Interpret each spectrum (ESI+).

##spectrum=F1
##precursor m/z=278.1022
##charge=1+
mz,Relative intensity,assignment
123.0449,11.1,C7H7O2+
132.0460,15.6,
133.0677,8.5,
149.0255,10.2,
160.0450,9.1,
164.0354,21.0,C8H6NO3+
165.0194,100.0,C8H5O4+
166.0242,9.8,
166.0506,38.6,C8H8NO3+
167.0505,17.6,
176.0335,9.6,
177.0401,9.3,
178.0491,53.6,
189.0555,8.4,C11H9O3+ loss of C3H7NO2
194.0459,22.3,C9H8NO4+ loss of C5H8O
214.0851,7.7,
222.0410,38.8,C10H8NO5+ loss of C4H8
232.1012,18.2,
END
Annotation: The ion is C14H16NO5+. Confidence 0.99. tR 3.7 min.

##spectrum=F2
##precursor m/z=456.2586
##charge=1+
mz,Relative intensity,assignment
107.0884,10.5,
126.0562,21.5,
138.0556,100.0,C7H8NO2+
144.0647,28.8,
145.0658,9.4,
157.0999,7.6,
159.0814,11.0,C11H11O+
168.0654,8.2,C8H10NO3+
179.0185,8.3,C5H7O7+
186.0775,15.3,
187.1133,7.9,
199.1474,9.7,C15H19+
204.0861,15.3,C8H14NO5+
237.1624,10.0,
387.1469,11.1,
405.1709,8.4,
406.1551,12.0,
423.1731,23.6,
END
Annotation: The ion is C23H38NO8+. Confidence 0.92. tR 4.6 min.
Chance of each structure for C23H37NO8 [M+H]+: Brasilane E, CC(=O)NC1C(OCC2(C=O)OC23CC(C)(C)CC2C(C)CCC23)OC(CO)C(O)C1O: 0.14 | something else: 0.86

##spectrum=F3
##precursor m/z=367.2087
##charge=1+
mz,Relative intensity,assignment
95.0870,4.3,
97.0890,3.6,
99.0447,3.3,
109.1048,9.4,
121.1036,11.0,
135.1197,7.9,
149.1321,13.6,C11H17+
151.1473,5.2,
163.1442,6.8,
165.0446,3.2,
167.1071,4.4,C10H15O2+
173.0915,3.1,
179.1486,3.1,
191.1798,9.7,C14H23+
193.1935,3.9,
195.0990,100.0,C9H16NaO3+
196.1035,28.1,
261.2594,15.9,
END
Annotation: The ion is C18H32NaO6+. Confidence 0.98. tR 6.0 min.

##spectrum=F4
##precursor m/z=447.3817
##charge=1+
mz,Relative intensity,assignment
131.0862,22.6,C10H11+
135.1170,24.0,C10H15+
145.1018,38.0,C11H13+
147.1172,36.6,C11H15+
157.1021,60.1,C12H13+
159.1165,62.1,C12H15+
163.1130,24.5,C11H15O+
173.1331,36.1,C13H17+
175.1122,23.0,C12H15O+
185.1330,19.6,C14H17+
187.1492,25.6,C14H19+
211.1492,23.0,C16H19+
225.1633,23.8,C17H21+
239.1792,20.8,C18H23+
253.1935,29.3,
393.3506,100.0,C29H45+ loss of 3 H2O
394.3522,27.1,
411.3591,55.5,
END
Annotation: Likely formula C29H50O3 ([M+H]+, ion C29H51O3+). Confidence 0.98. tR 8.7 min.

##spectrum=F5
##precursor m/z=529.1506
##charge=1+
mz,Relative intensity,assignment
395.0910,16.4,C25H15O5+
397.1096,17.6,C25H17O5+
413.1027,45.2,C25H17O6+
421.1055,12.2,C27H17O5+
439.1212,18.9,
441.0984,14.5,C26H17O7+ loss of C4H8O2
449.1026,15.7,C28H17O6+ loss of C2H8O3
451.1177,20.3,C28H19O6+ loss of C2H6O3
455.1136,12.1,C27H19O7+ loss of C3H6O2
457.1280,93.4,C27H21O7+ loss of C3H4O2
458.1322,26.6,
467.1123,22.0,C28H19O7+ loss of C2H6O2
469.1281,18.7,C28H21O7+ loss of C2H4O2
485.1240,100.0,C28H21O8+ loss of C2H4O
486.1293,27.3,
511.1389,45.2,C30H23O8+ loss of H2O
512.1433,15.8,
529.1524,93.5,C30H25O9+ (precursor)
END
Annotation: Likely formula C30H24O9 ([M+H]+, ion C30H25O9+). Confidence 0.93. tR 5.5 min.
Chance of each structure: Chrysoaphin-sl-1, CC1OC(C)C2OC3=CC(=O)c4c(O)c5c6c7c8c9c(c(O)c1c2c9c3c47)C(=O)CC8(O)OC6C(C)OC5C as [M+H]+: 0.26 | xanthoaphin, CC1OC(C)C2OC3(O)CC(=O)c4c(O)c5c6c7c8c9c(c(O)c1c2c9c3c47)C(=O)CC8(O)OC6C(C)OC5C as [M+H-H2O]+: 0.12 | something else: 0.62

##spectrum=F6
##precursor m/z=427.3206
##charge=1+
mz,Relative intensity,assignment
107.0845,16.4,
135.1190,20.8,
143.0863,19.2,C11H11+
145.1012,28.6,C11H13+
147.1167,17.9,C11H15+
173.0942,38.9,
185.1334,26.0,C14H17+
187.1115,22.8,C13H15O+
191.1076,62.3,C12H15O2+
199.1517,20.2,
211.1474,21.7,C16H19+
223.1452,16.0,
237.1644,24.7,C18H21+
267.1746,100.0,C19H23O+
283.1685,16.6,C19H23O2+
285.1824,19.5,
391.3002,25.5,C28H39O+ loss of 2 H2O
409.3072,19.6,
END
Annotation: The ion is C28H43O3+. Class: Steroids and steroid derivatives. Confidence 0.99. tR 7.1 min.

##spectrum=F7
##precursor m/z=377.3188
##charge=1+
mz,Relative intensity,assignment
109.1021,5.5,C8H13+
121.1015,4.0,C9H13+
135.1175,5.3,C10H15+
142.0769,6.5,
149.1318,6.9,C11H17+
155.0842,6.1,
157.1017,100.0,C12H13+
158.1062,15.0,
159.1182,51.1,
160.1202,8.2,
171.1168,8.9,C13H15+
183.1144,5.2,
197.1313,8.1,
211.1438,4.5,
223.1451,6.1,
251.1835,8.5,
253.1925,6.9,
377.3185,52.4,C28H41+ (precursor)
END
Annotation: The ion is C28H41+. This ion alone may not settle the call. Confidence 0.95. tR 8.0 min.

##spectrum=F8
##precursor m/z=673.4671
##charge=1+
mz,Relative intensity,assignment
135.1172,28.5,C10H15+
149.1297,12.8,
179.1116,8.2,
191.1113,7.1,
207.1041,6.7,
209.1563,10.9,
221.1513,7.1,
273.2203,20.9,C19H29O+
274.2276,7.5,
291.2314,100.0,C19H31O2+
292.2333,29.8,
301.1776,8.4,
301.2168,92.0,C20H29O2+
302.2155,21.1,
319.2226,35.1,
320.2310,15.5,
335.2164,15.1,
337.2345,24.6,
END
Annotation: The ion is C40H65O8+. This ion alone may not settle the call. Confidence 0.90. tR 5.5 min.

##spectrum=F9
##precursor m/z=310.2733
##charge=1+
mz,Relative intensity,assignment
98.0918,2.3,
107.0908,3.2,
110.0999,2.3,
125.1008,2.6,
138.1283,37.6,C9H16N+
139.1297,2.0,
182.1213,4.1,
210.2213,3.1,
250.2545,8.6,C17H32N+ loss of C2H4O2
264.2285,5.1,
264.2699,100.0,C18H34N+ loss of CH2O2
265.2724,16.8,
266.2473,4.6,C17H32NO+ loss of C2H4O
292.2640,5.1,C19H34NO+ loss of H2O
310.2760,44.5,C19H36NO2+ (precursor)
END
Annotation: The ion is C19H36NO2+. Confidence 0.99. tR 5.0 min.

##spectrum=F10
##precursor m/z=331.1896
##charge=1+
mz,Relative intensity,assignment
145.0652,16.0,C10H9O+
157.1021,5.4,C12H13+
159.0810,33.9,C11H11O+
160.0844,5.8,
171.0801,15.1,C12H11O+
185.0963,8.9,C13H13O+
188.0824,5.2,
203.1068,100.0,C13H15O2+
204.1099,12.2,
211.1113,6.2,C15H15O+
215.1064,14.4,C14H15O2+
227.1419,6.0,
229.1221,6.9,C15H17O2+
239.1437,9.0,C17H19O+ loss of C3H8O3
267.1740,11.7,C19H23O+ loss of CH2O2 + H2O
285.1484,6.3,C18H21O3+ loss of C2H6O
313.1784,18.1,
331.1899,15.0,C20H27O4+ (precursor)
END
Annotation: The ion is C20H27O4+. Confidence 1.00. tR 4.5 min.

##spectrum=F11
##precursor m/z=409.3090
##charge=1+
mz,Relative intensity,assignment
145.1013,44.9,C11H13+
173.0961,100.0,C12H13O+
181.1021,52.7,C14H13+
183.1175,76.4,C14H15+
185.1336,52.2,C14H17+
191.1080,79.5,C12H15O2+
195.1198,72.6,
197.1333,100.0,C15H17+
207.1192,42.2,
209.1328,52.1,C16H17+
235.1518,44.7,
237.1656,55.5,
239.1431,40.3,C17H19O+
247.1508,57.6,
267.1751,50.3,C19H23O+
363.3040,66.8,C27H39+ loss of CH2O2
391.3000,54.5,C28H39O+ loss of H2O
409.3109,76.0,C28H41O2+ (precursor)
END
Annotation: The ion is C28H41O2+. Confidence 0.93. tR 7.9 min.

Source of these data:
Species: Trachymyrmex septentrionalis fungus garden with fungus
MS platform: maXis
Extract: dichloromethane-methanol 2:1
Method: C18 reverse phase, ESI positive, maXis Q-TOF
Material: fungus garden
Strain: JKS1884
Data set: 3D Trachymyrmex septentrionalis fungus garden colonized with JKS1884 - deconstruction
